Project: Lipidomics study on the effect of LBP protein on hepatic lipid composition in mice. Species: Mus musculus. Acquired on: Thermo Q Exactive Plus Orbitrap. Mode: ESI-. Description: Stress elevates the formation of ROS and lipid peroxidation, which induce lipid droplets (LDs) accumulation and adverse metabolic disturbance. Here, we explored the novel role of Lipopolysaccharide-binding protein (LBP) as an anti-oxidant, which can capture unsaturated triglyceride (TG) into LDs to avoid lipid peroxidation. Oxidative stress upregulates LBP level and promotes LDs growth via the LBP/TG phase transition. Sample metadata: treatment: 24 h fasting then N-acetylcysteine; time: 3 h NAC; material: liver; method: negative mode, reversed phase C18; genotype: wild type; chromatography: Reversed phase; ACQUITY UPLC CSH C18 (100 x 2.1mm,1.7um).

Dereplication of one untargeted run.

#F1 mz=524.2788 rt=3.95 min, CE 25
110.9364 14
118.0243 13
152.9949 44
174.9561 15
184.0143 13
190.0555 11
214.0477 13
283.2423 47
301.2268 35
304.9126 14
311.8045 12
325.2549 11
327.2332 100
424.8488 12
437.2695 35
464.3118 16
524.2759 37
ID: Fragments are those of a lysophosphatidylethanolamine. Mass fits LPE 22:6, C27H44NO7P, as [M-H]-.
Fragment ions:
m/z 524.2759 C27H43NO7P- (precursor)
m/z 437.2695 C24H40NO4P-•
m/z 327.2332 C22H31O2- loss of C5H12NO5P
m/z 283.2423 C21H31-
m/z 214.0477 C5H13NO6P-
m/z 152.9949 C3H6O5P-

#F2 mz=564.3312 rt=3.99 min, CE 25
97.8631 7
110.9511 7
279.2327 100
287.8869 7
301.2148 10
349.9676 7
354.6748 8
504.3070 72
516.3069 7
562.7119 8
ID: Lipid: LPC 18:2 (C26H50NO7P, [M+HCOO]-). Double-bond position and branching are not determined.
Fragment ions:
m/z 279.2327 C18H31O2-

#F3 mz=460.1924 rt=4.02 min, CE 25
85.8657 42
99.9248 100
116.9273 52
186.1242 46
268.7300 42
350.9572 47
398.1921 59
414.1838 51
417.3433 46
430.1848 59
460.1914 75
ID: Not annotated.

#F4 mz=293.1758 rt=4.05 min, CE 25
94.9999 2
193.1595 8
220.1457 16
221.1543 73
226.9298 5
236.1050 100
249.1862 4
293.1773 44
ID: The ion is C17H25O4-. Confidence 1.00.
Fragment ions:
m/z 293.1773 C17H25O4- (precursor)
m/z 236.1050 C13H16O4-•
m/z 221.1543 C14H21O2- loss of C3H4O2
m/z 220.1457 C14H20O2-•
m/z 193.1595 C13H21O- loss of C4H4O3

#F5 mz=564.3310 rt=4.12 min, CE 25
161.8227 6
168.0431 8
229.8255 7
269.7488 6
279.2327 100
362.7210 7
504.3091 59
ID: Lipid: LPC 18:2 (C26H50NO7P, [M+HCOO]-).
Fragment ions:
m/z 504.3091 C25H47NO7P- loss of C2H4O2
m/z 279.2327 C18H31O2-
m/z 168.0431 C4H11NO4P-

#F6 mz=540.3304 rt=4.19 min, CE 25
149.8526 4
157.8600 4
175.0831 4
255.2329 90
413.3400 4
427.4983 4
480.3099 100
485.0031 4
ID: LPC 16:0, C24H50NO7P, [M+HCOO]-; lysophosphatidylcholine by its class-specific fragments.
Fragment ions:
m/z 480.3099 C23H47NO7P- loss of C2H4O2
m/z 255.2329 C16H31O2-

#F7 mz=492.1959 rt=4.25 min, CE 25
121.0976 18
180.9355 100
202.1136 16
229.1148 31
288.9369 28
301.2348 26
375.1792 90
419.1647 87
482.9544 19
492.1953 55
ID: No confident match or formula.

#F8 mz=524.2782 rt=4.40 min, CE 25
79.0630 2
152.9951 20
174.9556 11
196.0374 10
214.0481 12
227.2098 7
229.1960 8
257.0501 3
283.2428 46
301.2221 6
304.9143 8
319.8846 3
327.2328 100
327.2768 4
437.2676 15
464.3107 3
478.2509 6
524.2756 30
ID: lysophosphatidylethanolamine; LPE 22:6; C27H44NO7P; [M-H]-.
Fragment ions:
m/z 524.2756 C27H43NO7P- (precursor)
m/z 327.2328 C22H31O2- loss of C5H12NO5P
m/z 283.2428 C21H31-
m/z 229.1960 C17H25-
m/z 214.0481 C5H13NO6P-
m/z 196.0374 C5H11NO5P-
m/z 152.9951 C3H6O5P-

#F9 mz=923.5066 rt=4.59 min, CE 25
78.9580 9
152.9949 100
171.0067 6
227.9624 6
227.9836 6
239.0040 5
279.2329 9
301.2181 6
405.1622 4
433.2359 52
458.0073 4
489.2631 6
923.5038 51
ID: C45H82O15P2, [M-H]-: *OCC(O)COP(=O)(O)OCC(O)COP(=O)(O)OCC(O)CO* with * = 2 chains, 36:4 in total or an isomer (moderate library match).
Fragment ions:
m/z 923.5038 C45H81O15P2- (precursor)
m/z 433.2359 C21H38O7P-
m/z 279.2329 C18H31O2-
m/z 171.0067 C3H8O6P-
m/z 152.9949 C3H6O5P-

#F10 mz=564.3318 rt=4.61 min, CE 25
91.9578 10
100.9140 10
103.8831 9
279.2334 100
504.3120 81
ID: LPC 18:2, C26H50NO7P, [M+HCOO]-; lysophosphatidylcholine by its class-specific fragments.
Fragment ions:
m/z 279.2334 C18H31O2-

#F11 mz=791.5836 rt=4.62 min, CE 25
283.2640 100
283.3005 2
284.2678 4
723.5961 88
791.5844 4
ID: Not annotated.

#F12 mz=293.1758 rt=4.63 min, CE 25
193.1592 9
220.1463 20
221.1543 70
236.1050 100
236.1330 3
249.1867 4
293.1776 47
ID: The ion is C17H25O4-. Confidence 1.00.
Fragment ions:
m/z 293.1776 C17H25O4- (precursor)
m/z 249.1867 C16H25O2- loss of CO2
m/z 236.1050 C13H16O4-•
m/z 221.1543 C14H21O2- loss of C3H4O2
m/z 220.1463 C14H20O2-•
m/z 193.1592 C13H21O- loss of C4H4O3

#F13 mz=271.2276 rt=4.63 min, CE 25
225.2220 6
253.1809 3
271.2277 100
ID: The ion is C16H31O3-. Likely class: Fatty Acyls. Confidence 0.98.
Fragment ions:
m/z 271.2277 C16H31O3- (precursor)
m/z 225.2220 C15H29O- loss of CH2O2

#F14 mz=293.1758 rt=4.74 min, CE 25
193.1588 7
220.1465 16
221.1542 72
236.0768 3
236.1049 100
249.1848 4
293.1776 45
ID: The ion is C17H25O4-. Confidence 1.00.
Fragment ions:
m/z 293.1776 C17H25O4- (precursor)
m/z 236.1049 C13H16O4-•
m/z 221.1542 C14H21O2- loss of C3H4O2
m/z 220.1465 C14H20O2-•
m/z 193.1588 C13H21O- loss of C4H4O3

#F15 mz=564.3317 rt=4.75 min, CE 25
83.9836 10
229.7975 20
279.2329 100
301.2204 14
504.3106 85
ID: LPC 18:2, C26H50NO7P, [M+HCOO]-; lysophosphatidylcholine by its class-specific fragments.
Fragment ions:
m/z 279.2329 C18H31O2-

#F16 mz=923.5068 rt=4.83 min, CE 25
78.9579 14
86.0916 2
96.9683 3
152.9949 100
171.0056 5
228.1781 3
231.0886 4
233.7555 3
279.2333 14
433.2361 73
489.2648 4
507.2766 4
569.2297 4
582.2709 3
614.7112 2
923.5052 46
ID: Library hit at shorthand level: *OCC(O)COP(=O)(O)OCC(O)COP(=O)(O)OCC(O)CO* with * = 2 chains, 36:4 in total | C45H82O15P2 | [M-H]-.
Fragment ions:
m/z 923.5052 C45H81O15P2- (precursor)
m/z 489.2648 C31H37O5-
m/z 433.2361 C21H38O7P-
m/z 279.2333 C18H31O2-
m/z 171.0056 C3H8O6P-
m/z 152.9949 C3H6O5P-

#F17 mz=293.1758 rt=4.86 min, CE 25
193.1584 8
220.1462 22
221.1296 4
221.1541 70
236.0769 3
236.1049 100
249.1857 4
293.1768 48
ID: The ion is C17H25O4-. Confidence 1.00.
Fragment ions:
m/z 293.1768 C17H25O4- (precursor)
m/z 249.1857 C16H25O2- loss of CO2
m/z 236.1049 C13H16O4-•
m/z 221.1541 C14H21O2- loss of C3H4O2
m/z 220.1462 C14H20O2-•

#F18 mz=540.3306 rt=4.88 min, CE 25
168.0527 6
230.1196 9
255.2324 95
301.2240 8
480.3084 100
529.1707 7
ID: lysophosphatidylcholine; LPC 16:0; C24H50NO7P; [M+HCOO]-.
Fragment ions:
m/z 480.3084 C23H47NO7P- loss of C2H4O2
m/z 255.2324 C16H31O2-
